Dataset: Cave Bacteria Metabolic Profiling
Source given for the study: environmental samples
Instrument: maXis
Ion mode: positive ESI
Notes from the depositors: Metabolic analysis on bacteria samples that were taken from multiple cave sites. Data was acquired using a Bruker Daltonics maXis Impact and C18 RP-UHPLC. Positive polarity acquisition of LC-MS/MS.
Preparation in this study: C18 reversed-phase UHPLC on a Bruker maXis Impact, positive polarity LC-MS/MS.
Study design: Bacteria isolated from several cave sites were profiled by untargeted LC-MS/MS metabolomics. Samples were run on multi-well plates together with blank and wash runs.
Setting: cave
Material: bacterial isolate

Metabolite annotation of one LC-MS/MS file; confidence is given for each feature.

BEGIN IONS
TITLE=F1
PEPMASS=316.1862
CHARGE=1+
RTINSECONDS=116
84.0817 4
86.0966 15 C5H12N+
87.0562 3
96.0796 3
110.0685 4
116.0703 62 C5H10NO2+
128.1066 15 C7H14NO+
130.0531 7
130.0627 7
130.0838 5
132.0807 4 C9H10N+
142.0888 6
159.0900 5 C10H11N2+
173.1284 100 C8H17N2O2+
174.1308 9
201.1202 3
229.1518 4
244.1675 3
END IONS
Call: Ion C14H26N3O5+, likely [M+H]+ of C14H25N3O5; structure open. Likely class: Carboxylic acids and derivatives. (p = 0.94).
Possible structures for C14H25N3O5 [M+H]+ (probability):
  Thr-Val-Pro, CC(C)C(NC(=O)C(N)C(C)O)C(=O)N1CCCC1C(=O)O (13%)
  Ser-Ile-Pro, CCC(C)C(NC(=O)C(N)CO)C(=O)N1CCCC1C(=O)O (8%)
  Ser-Leu-Pro, CC(C)CC(NC(=O)C(N)CO)C(=O)N1CCCC1C(=O)O (4%)
  other (75%)

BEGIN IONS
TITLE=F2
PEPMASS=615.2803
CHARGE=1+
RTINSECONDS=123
129.1019 10 C6H13N2O+
150.0579 9 C5H12NO2S+
181.0971 5 C9H13N2O2+
195.1131 4 C10H15N2O2+
209.0917 8 C10H13N2O3+
222.1232 8 C11H16N3O2+
240.1333 14
247.1109 100
248.1134 15
249.1089 6
286.1388 4
351.1652 11
352.1656 3
358.1430 3
369.1760 14
376.1534 3
466.2264 3
615.2789 27 precursor
END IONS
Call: Ion C26H43N6O9S+, likely [M+H]+ of C26H42N6O9S; structure open. Likely class: Polypeptides. (p = 0.94).
Possible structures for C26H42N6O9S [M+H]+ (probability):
  CSCCC(NC(=O)C1CCCN1C(=O)C(CCC(=O)O)NC(=O)C(CCCCN)NC(=O)C1CCC(=O)N1)C(=O)O (in silico) (23%)
  other (77%)

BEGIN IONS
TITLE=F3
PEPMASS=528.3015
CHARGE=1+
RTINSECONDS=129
129.1010 10
171.1132 15 C8H15N2O2+
183.1489 100 C10H19N2O+
184.1517 14
199.1083 14 C9H15N2O3+
211.1436 58 C11H19N2O2+
217.1183 90 C9H17N2O4+
218.1208 8
244.1281 7
261.1243 7 C14H17N2O3+
268.1651 9 C13H22N3O3+
300.1555 12 C13H22N3O5+
312.1913 36
313.1922 9
318.1667 26
341.2168 8
510.2855 7
528.2948 13
END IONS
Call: Ion C24H42N5O8+, likely [M+H]+ of C24H41N5O8; structure open. Likely class: Polypeptides. (p = 0.96).
Possible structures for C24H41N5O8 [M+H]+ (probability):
  CC(C)CC(NC(=O)C1CCCN1)C(=O)NC(C(=O)N1CCCC1C(=O)NC(C(=O)O)C(C)O)C(C)O (in silico) (13%)
  CCC(C)C(NC(=O)C1CCCN1)C(=O)NC(C(=O)N1CCCC1C(=O)NC(C(=O)O)C(C)O)C(C)O (in silico) (5%)
  other (82%)

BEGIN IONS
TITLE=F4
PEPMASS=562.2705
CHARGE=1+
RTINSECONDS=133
86.0962 14 C5H12N+
110.0702 14 C5H8N3+
173.1279 46 C8H17N2O2+
187.1422 33
197.1284 53 C10H17N2O2+
198.1320 15
201.1214 18
203.0647 19
215.1023 18 C9H15N2O4+
215.1385 25 C10H19N2O3+
244.1292 35 C10H18N3O4+
249.0710 100
250.0735 15
261.1193 15 C9H17N4O5+
296.1961 20
297.1988 14
348.1377 44
449.1891 13
END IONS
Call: Ion C23H40N5O11+, likely [M+H]+ of C23H39N5O11; structure open. (p = 0.94)

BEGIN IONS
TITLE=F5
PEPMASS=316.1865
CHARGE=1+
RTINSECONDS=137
84.0448 12 C4H6NO+
86.0964 30 C5H12N+
102.0531 12
104.0542 15
112.0850 8
116.0704 100 C5H10NO2+
117.0754 8
128.1072 24 C7H14NO+
129.1029 20 C6H13N2O+
130.0660 26 C9H8N+
142.0845 16 C7H12NO2+
155.0824 8 C7H11N2O2+
173.1292 94 C8H17N2O2+
174.1291 15 C12H16N+
175.0926 10
187.1053 9
197.1283 8 C10H17N2O2+
201.0892 7
END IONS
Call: Ion C14H26N3O5+, likely [M+H]+ of C14H25N3O5; structure open. (p = 0.99).
Possible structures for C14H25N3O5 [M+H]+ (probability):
  Ser-Ile-Pro, CCC(C)C(NC(=O)C(N)CO)C(=O)N1CCCC1C(=O)O (6%)
  Thr-Val-Pro, CC(C)C(NC(=O)C(N)C(C)O)C(=O)N1CCCC1C(=O)O (5%)
  Ser-Leu-Pro, CC(C)CC(NC(=O)C(N)CO)C(=O)N1CCCC1C(=O)O (4%)
  Ile-Ser-Pro, CCC(C)C(N)C(=O)NC(CO)C(=O)N1CCCC1C(=O)O (3%)
  other (82%)
